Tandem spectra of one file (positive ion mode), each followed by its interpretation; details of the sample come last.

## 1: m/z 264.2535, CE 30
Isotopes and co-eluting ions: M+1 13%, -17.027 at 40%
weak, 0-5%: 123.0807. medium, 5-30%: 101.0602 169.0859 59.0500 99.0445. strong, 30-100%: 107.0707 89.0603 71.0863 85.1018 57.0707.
Likely formula C14H30O3 ([M+NH4]+, ion C14H34NO3+). Retention 3.4 min.
Assigned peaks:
  107.0707: C4H11O3+
  101.0602: C5H9O2+
  85.1018: C6H13+
  71.0863: C5H11+
  59.0500: C3H7O+
  57.0707: C4H9+
Ranked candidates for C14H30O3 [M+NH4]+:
  2-(2-decoxyethoxy)ethanol, CCCCCCCCCCOCCOCCO, p=24%
  2-[2-(8-methylnonoxy)ethoxy]ethanol, CC(C)CCCCCCCOCCOCCO, p=8%
  2-[2-(7-methylnonoxy)ethoxy]ethanol, CCC(C)CCCCCCOCCOCCO, p=4%
  something else, p=64%

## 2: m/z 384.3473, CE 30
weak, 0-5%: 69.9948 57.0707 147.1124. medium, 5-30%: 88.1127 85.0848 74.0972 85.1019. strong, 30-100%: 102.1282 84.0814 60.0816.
Tentative composition C23H46NO3+. Retention 3.4 min.
Assigned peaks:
  102.1282: C6H16N+
  88.1127: C5H14N+
  85.1019: C6H13+
  84.0814: C5H10N+
  74.0972: C4H12N+
  60.0816: C3H10N+

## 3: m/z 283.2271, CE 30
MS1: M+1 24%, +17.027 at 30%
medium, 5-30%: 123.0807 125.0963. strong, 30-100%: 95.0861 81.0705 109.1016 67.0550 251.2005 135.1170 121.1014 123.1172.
The ion is C17H31O3+. Retention 3.4 min.
Assigned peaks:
  251.2005: C16H27O2+
  135.1170: C10H15+
  125.0963: C8H13O+
  123.1172: C9H15+
  123.0807: C8H11O+
  121.1014: C9H13+
  109.1016: C8H13+
  95.0861: C7H11+
  81.0705: C6H9+
  67.0550: C5H7+

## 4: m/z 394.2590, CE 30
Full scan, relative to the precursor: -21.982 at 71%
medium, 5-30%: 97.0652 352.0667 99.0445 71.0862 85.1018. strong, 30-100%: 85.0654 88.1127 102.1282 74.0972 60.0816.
The ion is C22H36NO5+. Retention 3.4 min.
Assigned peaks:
  99.0445: C5H7O2+
  97.0652: C6H9O+
  85.1018: C6H13+
  85.0654: C5H9O+
  71.0862: C5H11+

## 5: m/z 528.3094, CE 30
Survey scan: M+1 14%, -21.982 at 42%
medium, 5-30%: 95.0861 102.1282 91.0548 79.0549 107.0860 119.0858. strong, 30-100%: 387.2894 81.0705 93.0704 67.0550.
lysophosphatidylethanolamine; LPE 22:5; C27H46NO7P; [M+H]+. Retention 3.5 min.
Assigned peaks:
  387.2894: C25H39O3+
  119.0858: C9H11+
  107.0860: C8H11+
  102.1282: C6H16N+
  95.0861: C7H11+
  93.0704: C7H9+
  91.0548: C7H7+
  81.0705: C6H9+
  79.0549: C6H7+
  67.0550: C5H7+

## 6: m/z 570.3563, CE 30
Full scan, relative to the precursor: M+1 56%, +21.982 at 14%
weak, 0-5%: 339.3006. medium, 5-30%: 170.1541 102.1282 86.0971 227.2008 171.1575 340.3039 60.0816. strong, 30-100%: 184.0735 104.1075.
lysophosphatidylcholine; LPC 22:5; C30H52NO7P; [M+H]+. Retention 3.6 min.
Assigned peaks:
  227.2008: C14H27O2+
  184.0735: C5H15NO4P+
  170.1541: C10H20NO+
  104.1075: C5H14NO+
  102.1282: C6H16N+
  86.0971: C5H12N+
  60.0816: C3H10N+

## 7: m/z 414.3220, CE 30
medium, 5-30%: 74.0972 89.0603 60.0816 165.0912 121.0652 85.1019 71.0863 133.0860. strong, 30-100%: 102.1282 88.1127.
The ion is C23H44NO5+. Retention 3.6 min.
Assigned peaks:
  165.0912: C10H13O2+
  121.0652: C8H9O+
  85.1019: C6H13+
  71.0863: C5H11+

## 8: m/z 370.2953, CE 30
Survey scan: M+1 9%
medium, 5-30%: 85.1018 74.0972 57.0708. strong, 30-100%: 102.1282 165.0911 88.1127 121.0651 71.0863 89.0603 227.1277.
The ion is C21H40NO4+. Retention 3.7 min.
Assigned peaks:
  227.1277: C12H19O4+
  165.0911: C10H13O2+
  121.0651: C8H9O+
  85.1018: C6H13+
  71.0863: C5H11+
  57.0708: C4H9+

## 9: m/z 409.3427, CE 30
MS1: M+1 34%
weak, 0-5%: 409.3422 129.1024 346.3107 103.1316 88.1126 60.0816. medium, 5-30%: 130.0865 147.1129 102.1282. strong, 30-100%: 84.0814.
Likely formula C24H44N2O3 ([M+H]+, ion C24H45N2O3+). Likely class: Carboxylic acids and derivatives. Retention 3.7 min.
Assigned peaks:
  409.3422: C24H45N2O3+ precursor
  147.1129: C6H15N2O2+
  130.0865: C6H12NO2+
  102.1282: C6H16N+
  84.0814: C5H10N+

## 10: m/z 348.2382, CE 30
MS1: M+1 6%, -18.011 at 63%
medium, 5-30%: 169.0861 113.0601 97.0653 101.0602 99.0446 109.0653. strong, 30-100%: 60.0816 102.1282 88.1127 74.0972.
Tentative composition C17H34NO6+. Retention 3.7 min.
Assigned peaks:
  169.0861: C9H13O3+
  113.0601: C6H9O2+
  109.0653: C7H9O+
  101.0602: C5H9O2+
  99.0446: C5H7O2+
  97.0653: C6H9O+

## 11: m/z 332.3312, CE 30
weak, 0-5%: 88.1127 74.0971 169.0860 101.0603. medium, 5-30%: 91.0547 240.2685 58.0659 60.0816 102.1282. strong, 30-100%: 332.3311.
[M]+ of C23H42N: Benzyl-dimethyl-tetradecylammonium, CCCCCCCCCCCCCC[N+](C)(C)Cc1ccccc1, or an isomer much like it. Likely class: Benzene and substituted derivatives. Retention 3.8 min.
Assigned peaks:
  332.3311: C23H42N+ precursor
  240.2685: C16H34N+
  102.1282: C6H16N+
  91.0547: C7H7+
  88.1127: C5H14N+
  74.0971: C4H12N+
  60.0816: C3H10N+
  58.0659: C3H8N+
Ranked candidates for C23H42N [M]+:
  Benzyl-dimethyl-tetradecylammonium, CCCCCCCCCCCCCC[N+](C)(C)Cc1ccccc1, p=46%
  something else, p=54%

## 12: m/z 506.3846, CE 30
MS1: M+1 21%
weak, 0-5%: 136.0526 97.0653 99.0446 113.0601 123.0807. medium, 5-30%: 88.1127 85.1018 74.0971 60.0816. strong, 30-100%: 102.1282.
Tentative composition C30H52NO5+. Retention 3.8 min.
Assigned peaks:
  102.1282: C6H16N+
  88.1127: C5H14N+
  85.1018: C6H13+
  74.0971: C4H12N+
  60.0816: C3H10N+

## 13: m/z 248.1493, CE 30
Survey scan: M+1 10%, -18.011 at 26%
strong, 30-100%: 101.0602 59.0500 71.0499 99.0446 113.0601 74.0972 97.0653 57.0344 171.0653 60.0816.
Tentative composition C11H22NO5+. Retention 3.8 min.
Assigned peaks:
  171.0653: C8H11O4+
  113.0601: C6H9O2+
  101.0602: C5H9O2+
  99.0446: C5H7O2+
  97.0653: C6H9O+
  71.0499: C4H7O+
  59.0500: C3H7O+
  57.0344: C3H5O+

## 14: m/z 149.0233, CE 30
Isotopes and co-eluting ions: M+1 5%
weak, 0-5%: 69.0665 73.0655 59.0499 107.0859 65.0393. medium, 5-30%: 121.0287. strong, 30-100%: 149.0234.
The ion is C8H5O3+. Retention 3.9 min.
Assigned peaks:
  149.0234: C8H5O3+ precursor
  121.0287: C7H5O2+
  65.0393: C5H5+

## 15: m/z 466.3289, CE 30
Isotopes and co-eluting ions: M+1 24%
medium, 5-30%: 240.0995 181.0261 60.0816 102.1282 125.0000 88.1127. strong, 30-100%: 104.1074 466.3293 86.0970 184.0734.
Lipid LPC O-15:1 (C23H48NO6P, [M+H]+); chains and positions are not fixed. Retention 3.9 min.
Assigned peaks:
  466.3293: C23H49NO6P+ precursor
  240.0995: C8H19NO5P+
  184.0734: C5H15NO4P+
  181.0261: C5H10O5P+
  125.0000: C2H6O4P+
  104.1074: C5H14NO+
  102.1282: C6H16N+
  88.1127: C5H14N+
  86.0970: C5H12N+
  60.0816: C3H10N+

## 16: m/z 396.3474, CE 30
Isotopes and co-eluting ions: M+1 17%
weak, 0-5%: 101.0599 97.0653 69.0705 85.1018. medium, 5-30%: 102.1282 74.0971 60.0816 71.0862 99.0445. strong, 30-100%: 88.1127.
The ion is C24H46NO3+. Retention 3.9 min.
Assigned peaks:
  102.1282: C6H16N+
  101.0599: C5H9O2+
  99.0445: C5H7O2+
  88.1127: C5H14N+
  74.0971: C4H12N+
  71.0862: C5H11+
  60.0816: C3H10N+

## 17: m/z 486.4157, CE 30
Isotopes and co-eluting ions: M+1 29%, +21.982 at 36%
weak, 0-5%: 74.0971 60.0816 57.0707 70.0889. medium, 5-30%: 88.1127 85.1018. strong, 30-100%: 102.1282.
The ion is best explained as C28H56NO5+. Retention 3.9 min.
Assigned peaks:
  102.1282: C6H16N+
  88.1127: C5H14N+
  85.1018: C6H13+
  74.0971: C4H12N+

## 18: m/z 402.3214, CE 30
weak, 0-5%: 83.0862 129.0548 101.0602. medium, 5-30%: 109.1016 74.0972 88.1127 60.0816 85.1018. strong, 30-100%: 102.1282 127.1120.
The ion is C22H44NO5+. Retention 4.0 min.
Assigned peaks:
  127.1120: C8H15O+
  109.1016: C8H13+
  85.1018: C6H13+

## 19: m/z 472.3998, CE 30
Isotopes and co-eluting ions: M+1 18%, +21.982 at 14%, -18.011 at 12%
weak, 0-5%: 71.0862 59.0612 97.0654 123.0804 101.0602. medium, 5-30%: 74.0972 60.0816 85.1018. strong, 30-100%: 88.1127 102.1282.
Level 4: C27H54NO5+. Retention 4.0 min.
Assigned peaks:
  102.1282: C6H16N+
  88.1127: C5H14N+
  85.1018: C6H13+
  74.0972: C4H12N+
  60.0816: C3H10N+

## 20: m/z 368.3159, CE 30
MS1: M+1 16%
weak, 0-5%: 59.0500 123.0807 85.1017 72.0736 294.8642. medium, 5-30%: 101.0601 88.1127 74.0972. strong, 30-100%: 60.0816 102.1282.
Tentative composition C22H42NO3+. Retention 4.0 min.
Assigned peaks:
  102.1282: C6H16N+
  101.0601: C5H9O2+
  88.1127: C5H14N+
  74.0972: C4H12N+
  60.0816: C3H10N+

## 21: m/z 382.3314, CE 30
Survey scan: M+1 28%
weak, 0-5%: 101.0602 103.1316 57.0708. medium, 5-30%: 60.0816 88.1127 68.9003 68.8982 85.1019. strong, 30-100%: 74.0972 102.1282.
The ion is C23H44NO3+. Retention 4.0 min.
Assigned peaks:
  102.1282: C6H16N+
  101.0602: C5H9O2+
  88.1127: C5H14N+
  85.1019: C6H13+
  74.0972: C4H12N+
  60.0816: C3H10N+

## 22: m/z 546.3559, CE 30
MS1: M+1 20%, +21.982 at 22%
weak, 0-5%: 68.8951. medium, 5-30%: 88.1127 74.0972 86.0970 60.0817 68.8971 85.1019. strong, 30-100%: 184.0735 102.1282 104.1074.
[M+H]+ of LPC 20:3, C28H52NO7P (rule-based lipid annotation). The chain is known only by its carbons and double bonds. Retention 4.0 min.
Assigned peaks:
  184.0735: C5H15NO4P+
  104.1074: C5H14NO+
  102.1282: C6H16N+
  88.1127: C5H14N+
  86.0970: C5H12N+
  85.1019: C6H13+
  74.0972: C4H12N+
  60.0817: C3H10N+

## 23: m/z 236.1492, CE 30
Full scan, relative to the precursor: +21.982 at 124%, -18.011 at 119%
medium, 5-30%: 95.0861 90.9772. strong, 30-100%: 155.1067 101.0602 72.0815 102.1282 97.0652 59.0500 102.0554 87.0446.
The ion is C10H22NO5+. Retention 4.1 min.
Assigned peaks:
  155.1067: C9H15O2+
  101.0602: C5H9O2+
  97.0652: C6H9O+
  95.0861: C7H11+
  87.0446: C4H7O2+
  59.0500: C3H7O+

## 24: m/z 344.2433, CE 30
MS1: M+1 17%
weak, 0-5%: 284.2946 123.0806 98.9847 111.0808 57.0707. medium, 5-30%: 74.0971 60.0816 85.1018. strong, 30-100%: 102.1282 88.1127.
Tentative composition C18H34NO5+. Retention 4.1 min.
Assigned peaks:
  102.1282: C6H16N+
  88.1127: C5H14N+
  85.1018: C6H13+
  74.0971: C4H12N+
  60.0816: C3H10N+

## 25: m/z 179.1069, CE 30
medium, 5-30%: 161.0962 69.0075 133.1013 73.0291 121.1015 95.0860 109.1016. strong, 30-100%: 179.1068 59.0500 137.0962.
The ion is C11H15O2+. Retention 4.1 min.
Assigned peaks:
  179.1068: C11H15O2+ precursor
  161.0962: C11H13O+
  137.0962: C9H13O+
  133.1013: C10H13+
  121.1015: C9H13+
  109.1016: C8H13+
  95.0860: C7H11+
  73.0291: C3H5O2+
  59.0500: C3H7O+

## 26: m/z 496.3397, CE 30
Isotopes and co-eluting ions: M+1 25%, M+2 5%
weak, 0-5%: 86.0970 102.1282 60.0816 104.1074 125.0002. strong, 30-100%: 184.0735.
The ion is C24H51NO7P+. Retention 4.2 min.
Assigned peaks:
  184.0735: C5H15NO4P+
  86.0970: C5H12N+

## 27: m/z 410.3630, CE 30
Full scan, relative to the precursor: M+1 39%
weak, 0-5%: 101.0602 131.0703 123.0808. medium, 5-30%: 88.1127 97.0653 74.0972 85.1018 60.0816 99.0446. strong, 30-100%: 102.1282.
The ion is C25H48NO3+. Retention 4.2 min.
Assigned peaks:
  102.1282: C6H16N+
  99.0446: C5H7O2+
  97.0653: C6H9O+
  88.1127: C5H14N+
  85.1018: C6H13+
  74.0972: C4H12N+
  60.0816: C3H10N+

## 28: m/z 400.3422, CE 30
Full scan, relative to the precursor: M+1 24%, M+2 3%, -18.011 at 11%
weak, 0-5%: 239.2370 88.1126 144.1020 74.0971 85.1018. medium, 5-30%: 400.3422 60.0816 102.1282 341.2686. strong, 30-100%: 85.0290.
The ion is C23H46NO4+. Likely class: Fatty Acyls. Retention 4.3 min.
Assigned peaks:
  400.3422: C23H46NO4+ precursor
  341.2686: C20H37O4+
  102.1282: C6H16N+
  85.0290: C4H5O2+
  60.0816: C3H10N+

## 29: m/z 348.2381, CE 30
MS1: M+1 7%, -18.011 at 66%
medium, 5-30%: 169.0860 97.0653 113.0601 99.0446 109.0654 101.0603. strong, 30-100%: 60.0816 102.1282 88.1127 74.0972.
Tentative composition C17H34NO6+. Retention 4.4 min.
Assigned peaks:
  169.0860: C9H13O3+
  113.0601: C6H9O2+
  109.0654: C7H9O+
  101.0603: C5H9O2+
  99.0446: C5H7O2+
  97.0653: C6H9O+

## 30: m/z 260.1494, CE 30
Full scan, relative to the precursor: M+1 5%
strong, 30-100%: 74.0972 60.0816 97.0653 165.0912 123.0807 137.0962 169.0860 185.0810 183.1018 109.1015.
The ion is C12H22NO5+. Retention 4.4 min.
Assigned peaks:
  185.0810: C9H13O4+
  183.1018: C10H15O3+
  169.0860: C9H13O3+
  165.0912: C10H13O2+
  137.0962: C9H13O+
  123.0807: C8H11O+
  109.1015: C8H13+
  97.0653: C6H9O+

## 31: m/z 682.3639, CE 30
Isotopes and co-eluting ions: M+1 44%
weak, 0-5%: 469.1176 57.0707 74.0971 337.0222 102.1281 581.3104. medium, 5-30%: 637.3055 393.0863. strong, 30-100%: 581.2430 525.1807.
Unknown. Retention 4.4 min.

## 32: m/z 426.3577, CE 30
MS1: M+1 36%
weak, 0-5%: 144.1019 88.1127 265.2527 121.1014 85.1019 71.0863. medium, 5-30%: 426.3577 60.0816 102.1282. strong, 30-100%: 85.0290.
The ion is C25H48NO4+. Likely class: Fatty Acyls. Retention 4.4 min.
Assigned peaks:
  426.3577: C25H48NO4+ precursor
  102.1282: C6H16N+
  85.0290: C4H5O2+
  60.0816: C3H10N+

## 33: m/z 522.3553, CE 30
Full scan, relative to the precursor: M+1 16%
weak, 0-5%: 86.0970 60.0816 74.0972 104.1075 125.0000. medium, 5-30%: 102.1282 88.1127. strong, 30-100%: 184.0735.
The ion is C26H53NO7P+. Likely class: Glycerophospholipids. Retention 4.4 min.
Assigned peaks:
  184.0735: C5H15NO4P+
  102.1282: C6H16N+
  88.1127: C5H14N+
  86.0970: C5H12N+

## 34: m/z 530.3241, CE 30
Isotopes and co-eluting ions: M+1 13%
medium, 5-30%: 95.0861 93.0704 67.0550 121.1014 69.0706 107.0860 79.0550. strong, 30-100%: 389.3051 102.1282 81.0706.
LPE 22:4, C27H48NO7P, [M+H]+; lysophosphatidylethanolamine by its class-specific fragments. Retention 4.5 min.
Assigned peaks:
  389.3051: C25H41O3+
  121.1014: C9H13+
  107.0860: C8H11+
  102.1282: C6H16N+
  95.0861: C7H11+
  93.0704: C7H9+
  81.0706: C6H9+
  79.0550: C6H7+
  69.0706: C5H9+
  67.0550: C5H7+

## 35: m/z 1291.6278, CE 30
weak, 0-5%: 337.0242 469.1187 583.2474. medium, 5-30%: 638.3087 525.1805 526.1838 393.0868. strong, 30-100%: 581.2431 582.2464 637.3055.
Unassigned. Retention 4.5 min.

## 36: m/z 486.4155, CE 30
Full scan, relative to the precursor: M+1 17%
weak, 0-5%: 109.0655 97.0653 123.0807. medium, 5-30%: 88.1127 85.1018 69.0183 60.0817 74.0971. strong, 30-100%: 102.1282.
Formula only (level 4): ion C28H56NO5+; adduct uncertain. Retention 4.5 min.
Assigned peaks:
  85.1018: C6H13+

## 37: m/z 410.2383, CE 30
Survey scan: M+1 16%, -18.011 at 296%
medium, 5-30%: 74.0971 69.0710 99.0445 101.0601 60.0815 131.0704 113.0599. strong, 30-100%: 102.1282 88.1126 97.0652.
The ion is C18H36NO9+. Retention 4.5 min.
Assigned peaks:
  131.0704: C6H11O3+
  113.0599: C6H9O2+
  101.0601: C5H9O2+
  99.0445: C5H7O2+
  97.0652: C6H9O+

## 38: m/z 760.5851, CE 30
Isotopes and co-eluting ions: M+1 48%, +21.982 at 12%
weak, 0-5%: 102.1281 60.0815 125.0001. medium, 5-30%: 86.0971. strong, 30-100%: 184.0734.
Level 3: PC 34:1 | C42H82NO8P | [M+H]+. Sum composition; the individual chains are not resolved. Retention 4.5 min.
Assigned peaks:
  184.0734: C5H15NO4P+
  86.0971: C5H12N+

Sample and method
Sample origin: Homo sapiens
Acquired on: Thermo Q Exactive Orbitrap
Strain: MiaPaCa-2
Material: pancreatic cancer cells
Extract: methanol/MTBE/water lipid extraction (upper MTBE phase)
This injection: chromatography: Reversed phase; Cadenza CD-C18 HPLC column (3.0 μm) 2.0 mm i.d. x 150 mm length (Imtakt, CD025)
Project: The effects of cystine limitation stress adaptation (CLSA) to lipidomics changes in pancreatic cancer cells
